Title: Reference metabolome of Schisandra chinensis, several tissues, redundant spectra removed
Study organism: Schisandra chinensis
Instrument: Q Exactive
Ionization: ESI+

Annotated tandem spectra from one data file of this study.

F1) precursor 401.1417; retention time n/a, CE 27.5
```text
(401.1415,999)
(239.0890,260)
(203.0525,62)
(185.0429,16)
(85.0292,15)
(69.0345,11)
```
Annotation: Ion C16H26NaO10+, likely [M+Na]+ of C16H26O10; structure open. (p = 0.95).
Peak assignments: 69.0345 = C4H5O+; 85.0292 = C4H5O2+; 185.0429 = C6H10NaO5+; 203.0525 = C6H12NaO6+; 239.0890 = C10H16NaO5+; 401.1415 = C16H26NaO10+ precursor

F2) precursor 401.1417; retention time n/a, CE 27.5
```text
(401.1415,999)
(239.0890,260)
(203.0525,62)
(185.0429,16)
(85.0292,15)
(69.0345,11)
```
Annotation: Ion C16H26NaO10+, likely [M+Na]+ of C16H26O10; structure open. (p = 0.95).
Peak assignments: 69.0345 = C4H5O+; 85.0292 = C4H5O2+; 185.0429 = C6H10NaO5+; 203.0525 = C6H12NaO6+; 239.0890 = C10H16NaO5+; 401.1415 = C16H26NaO10+ precursor

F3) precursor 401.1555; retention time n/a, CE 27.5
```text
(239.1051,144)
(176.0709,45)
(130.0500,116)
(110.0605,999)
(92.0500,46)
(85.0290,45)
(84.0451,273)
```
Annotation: Ion C17H25N2O9+, likely [M+H]+ of C17H24N2O9; structure open. Likely class: Carboxylic acids and derivatives. (p = 0.98).
Structure candidates for C17H24N2O9 [M+H]+, most likely first: 12% NC(CCC(=O)Nc1ccccc1OC1OC(CO)C(O)C(O)C1O)C(=O)O (in silico); 3% NC(CCC(=O)Nc1ccc(OC2OC(CO)C(O)C(O)C2O)cc1)C(=O)O (in silico); 85% other
Peak assignments: 84.0451 = C4H6NO+; 85.0290 = C4H5O2+; 92.0500 = C6H6N+; 110.0605 = C6H8NO+; 130.0500 = C5H8NO3+; 176.0709 = C10H10NO2+

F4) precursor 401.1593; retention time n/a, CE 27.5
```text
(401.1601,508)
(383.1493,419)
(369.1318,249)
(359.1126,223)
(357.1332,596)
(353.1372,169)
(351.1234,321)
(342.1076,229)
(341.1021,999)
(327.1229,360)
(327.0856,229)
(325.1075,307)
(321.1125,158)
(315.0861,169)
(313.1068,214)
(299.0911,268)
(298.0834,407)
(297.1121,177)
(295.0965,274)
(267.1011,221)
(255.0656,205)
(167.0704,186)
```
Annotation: Ion formula C22H25O7+; adduct and structure open. (p = 1.00).
Peak assignments: 167.0704 = C9H11O3+; 255.0656 = C15H11O4+; 267.1011 = C17H15O3+; 295.0965 = C18H15O4+; 297.1121 = C18H17O4+; 298.0834 = C17H14O5+•; 299.0911 = C17H15O5+; 313.1068 = C18H17O5+ loss of C4H8O2; 315.0861 = C17H15O6+ loss of C5H10O; 321.1125 = C20H17O4+ loss of C2H8O3; 325.1075 = C19H17O5+ loss of C3H8O2; 327.1229 = C19H19O5+ loss of C3H6O2; 341.1021 = C19H17O6+ loss of C3H8O; 351.1234 = C21H19O5+ loss of CH6O2; 357.1332 = C20H21O6+ loss of C2H4O; 359.1126 = C19H19O7+ loss of C3H6; 383.1493 = C22H23O6+ loss of H2O; 401.1601 = C22H25O7+ precursor

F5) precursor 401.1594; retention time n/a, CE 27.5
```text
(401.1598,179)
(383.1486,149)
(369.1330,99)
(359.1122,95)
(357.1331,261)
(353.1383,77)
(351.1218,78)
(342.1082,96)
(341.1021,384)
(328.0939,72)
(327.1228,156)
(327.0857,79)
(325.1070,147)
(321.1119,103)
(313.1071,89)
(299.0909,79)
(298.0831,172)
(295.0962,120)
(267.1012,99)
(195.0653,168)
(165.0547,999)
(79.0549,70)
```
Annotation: Ion formula C22H25O7+; adduct and structure open. (p = 0.98).
Peak assignments: 79.0549 = C6H7+; 165.0547 = C9H9O3+; 195.0653 = C10H11O4+; 267.1012 = C17H15O3+; 295.0962 = C18H15O4+; 298.0831 = C17H14O5+•; 313.1071 = C18H17O5+ loss of C4H8O2; 321.1119 = C20H17O4+ loss of C2H8O3; 325.1070 = C19H17O5+ loss of C3H8O2; 327.1228 = C19H19O5+ loss of C3H6O2; 341.1021 = C19H17O6+ loss of C3H8O; 353.1383 = C21H21O5+ loss of CH4O2; 357.1331 = C20H21O6+ loss of C2H4O; 359.1122 = C19H19O7+ loss of C3H6; 369.1330 = C21H21O6+ loss of CH4O; 383.1486 = C22H23O6+ loss of H2O; 401.1598 = C22H25O7+ precursor

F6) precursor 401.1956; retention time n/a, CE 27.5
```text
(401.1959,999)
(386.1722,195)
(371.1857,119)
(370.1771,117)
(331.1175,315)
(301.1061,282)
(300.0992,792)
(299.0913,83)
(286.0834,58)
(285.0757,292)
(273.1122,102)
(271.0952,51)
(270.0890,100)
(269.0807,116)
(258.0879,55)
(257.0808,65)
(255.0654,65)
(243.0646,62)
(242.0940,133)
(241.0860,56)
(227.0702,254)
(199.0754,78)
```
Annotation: Putatively Schisandrin B (C23H28O6, [M+H]+): COc1cc2c(c(OC)c1OC)-c1c(cc3c(c1OC)OCO3)CC(C)C(C)C2. Belongs to Phenylpropanoids and polyketides / Tannins.
Peak assignments: 199.0754 = C13H11O2+; 227.0702 = C14H11O3+; 241.0860 = C15H13O3+; 242.0940 = C15H14O3+•; 243.0646 = C14H11O4+; 255.0654 = C15H11O4+; 257.0808 = C15H13O4+; 269.0807 = C16H13O4+; 270.0890 = C16H14O4+•; 273.1122 = C16H17O4+; 285.0757 = C16H13O5+; 299.0913 = C17H15O5+; 300.0992 = C17H16O5+•; 331.1175 = C18H19O6+ loss of C5H10; 370.1771 = C22H26O5+•; 371.1857 = C22H27O5+ loss of CH2O; 386.1722 = C22H26O6+•; 401.1959 = C23H29O6+ precursor

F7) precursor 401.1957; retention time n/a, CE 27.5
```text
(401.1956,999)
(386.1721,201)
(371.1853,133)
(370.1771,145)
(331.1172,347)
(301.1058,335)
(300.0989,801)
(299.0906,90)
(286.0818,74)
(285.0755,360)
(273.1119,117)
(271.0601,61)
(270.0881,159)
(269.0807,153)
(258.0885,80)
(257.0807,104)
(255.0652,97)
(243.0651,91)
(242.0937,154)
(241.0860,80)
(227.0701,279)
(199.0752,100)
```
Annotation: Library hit: Schisandrin B; C23H28O6; [M+H]+; COc1cc2c(c(OC)c1OC)-c1c(cc3c(c1OC)OCO3)CC(C)C(C)C2. No standard was run, so an isomer is possible. (Tannins).
Peak assignments: 199.0752 = C13H11O2+; 227.0701 = C14H11O3+; 241.0860 = C15H13O3+; 242.0937 = C15H14O3+•; 243.0651 = C14H11O4+; 255.0652 = C15H11O4+; 257.0807 = C15H13O4+; 269.0807 = C16H13O4+; 270.0881 = C16H14O4+•; 271.0601 = C15H11O5+; 273.1119 = C16H17O4+; 285.0755 = C16H13O5+; 300.0989 = C17H16O5+•; 331.1172 = C18H19O6+ loss of C5H10; 370.1771 = C22H26O5+•; 371.1853 = C22H27O5+ loss of CH2O; 386.1721 = C22H26O6+•; 401.1956 = C23H29O6+ precursor

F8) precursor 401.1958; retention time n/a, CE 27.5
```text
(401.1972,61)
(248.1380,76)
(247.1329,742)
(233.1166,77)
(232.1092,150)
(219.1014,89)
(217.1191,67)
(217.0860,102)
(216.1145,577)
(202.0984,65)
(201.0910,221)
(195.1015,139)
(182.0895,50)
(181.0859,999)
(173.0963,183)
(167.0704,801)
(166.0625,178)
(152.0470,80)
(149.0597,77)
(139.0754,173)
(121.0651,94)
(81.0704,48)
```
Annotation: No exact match. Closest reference: 3,4-dimethyl-2,5-bis(3,4,5-trimethoxyphenyl)oxolane, COc1cc(C2OC(c3cc(OC)c(OC)c(OC)c3)C(C)C2C)cc(OC)c1OC ([M+H-H2O]+ 415.2115), shifted by -14.0157 (-CH2). Ion formula C23H29O6+. The link is tentative.
Peak assignments: 121.0651 = C8H9O+; 149.0597 = C9H9O2+; 166.0625 = C9H10O3+•; 167.0704 = C9H11O3+; 173.0963 = C12H13O+; 181.0859 = C10H13O3+; 195.1015 = C11H15O3+; 201.0910 = C13H13O2+; 216.1145 = C14H16O2+•; 217.0860 = C13H13O3+; 219.1014 = C13H15O3+; 232.1092 = C14H16O3+•; 233.1166 = C14H17O3+; 247.1329 = C15H19O3+; 401.1972 = C23H29O6+ precursor

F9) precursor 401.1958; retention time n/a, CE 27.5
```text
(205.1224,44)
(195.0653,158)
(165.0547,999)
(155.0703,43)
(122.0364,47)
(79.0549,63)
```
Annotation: Ion formula probably C23H29O6+. (p = 0.81).
Peak assignments: 79.0549 = C6H7+; 155.0703 = C8H11O3+; 165.0547 = C9H9O3+; 195.0653 = C10H11O4+; 205.1224 = C13H17O2+

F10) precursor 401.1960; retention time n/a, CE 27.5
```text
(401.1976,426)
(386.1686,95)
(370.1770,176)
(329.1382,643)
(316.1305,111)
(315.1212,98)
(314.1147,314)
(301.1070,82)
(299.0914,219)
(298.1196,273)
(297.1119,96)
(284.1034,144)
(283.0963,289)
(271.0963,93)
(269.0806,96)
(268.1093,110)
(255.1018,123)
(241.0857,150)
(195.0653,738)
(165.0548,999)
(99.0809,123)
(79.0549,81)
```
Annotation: Formula only (level 4): ion C23H29O6+; adduct uncertain.
Peak assignments: 79.0549 = C6H7+; 99.0809 = C6H11O+; 165.0548 = C9H9O3+; 195.0653 = C10H11O4+; 241.0857 = C15H13O3+; 255.1018 = C16H15O3+; 268.1093 = C17H16O3+•; 269.0806 = C16H13O4+; 271.0963 = C16H15O4+; 283.0963 = C17H15O4+; 297.1119 = C18H17O4+; 298.1196 = C18H18O4+•; 299.0914 = C17H15O5+; 301.1070 = C17H17O5+; 314.1147 = C18H18O5+•; 316.1305 = C18H20O5+•; 329.1382 = C19H21O5+ loss of C4H8O; 370.1770 = C22H26O5+•; 401.1976 = C23H29O6+ precursor

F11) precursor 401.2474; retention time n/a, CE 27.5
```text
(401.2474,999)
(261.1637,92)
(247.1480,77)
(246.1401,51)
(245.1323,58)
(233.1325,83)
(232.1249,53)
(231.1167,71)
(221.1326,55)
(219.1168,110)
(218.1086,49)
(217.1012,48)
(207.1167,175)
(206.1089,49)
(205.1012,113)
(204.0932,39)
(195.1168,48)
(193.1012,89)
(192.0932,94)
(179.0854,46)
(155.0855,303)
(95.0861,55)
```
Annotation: Ion formula probably C28H33O2+. (p = 0.81).
Peak assignments: 95.0861 = C7H11+; 155.0855 = C12H11+; 179.0854 = C14H11+; 192.0932 = C15H12+•; 193.1012 = C15H13+; 195.1168 = C15H15+; 204.0932 = C16H12+•; 205.1012 = C16H13+; 206.1089 = C16H14+•; 207.1167 = C16H15+; 217.1012 = C17H13+; 218.1086 = C17H14+•; 219.1168 = C17H15+; 221.1326 = C17H17+; 231.1167 = C18H15+; 232.1249 = C18H16+•; 233.1325 = C18H17+; 245.1323 = C19H17+; 246.1401 = C19H18+•; 247.1480 = C19H19+; 261.1637 = C20H21+; 401.2474 = C28H33O2+ precursor

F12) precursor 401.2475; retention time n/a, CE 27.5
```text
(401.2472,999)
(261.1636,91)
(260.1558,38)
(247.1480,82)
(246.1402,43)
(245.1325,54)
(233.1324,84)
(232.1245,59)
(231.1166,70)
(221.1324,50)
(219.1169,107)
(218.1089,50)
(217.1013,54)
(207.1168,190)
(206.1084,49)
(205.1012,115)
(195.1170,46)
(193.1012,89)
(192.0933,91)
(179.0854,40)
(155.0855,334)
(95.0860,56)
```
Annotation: Ion formula probably C28H33O2+. (p = 0.81).
Peak assignments: 95.0860 = C7H11+; 155.0855 = C12H11+; 179.0854 = C14H11+; 192.0933 = C15H12+•; 193.1012 = C15H13+; 195.1170 = C15H15+; 205.1012 = C16H13+; 206.1084 = C16H14+•; 207.1168 = C16H15+; 217.1013 = C17H13+; 218.1089 = C17H14+•; 219.1169 = C17H15+; 221.1324 = C17H17+; 231.1166 = C18H15+; 232.1245 = C18H16+•; 233.1324 = C18H17+; 245.1325 = C19H17+; 246.1402 = C19H18+•; 247.1480 = C19H19+; 260.1558 = C20H20+•; 261.1636 = C20H21+; 401.2472 = C28H33O2+ precursor
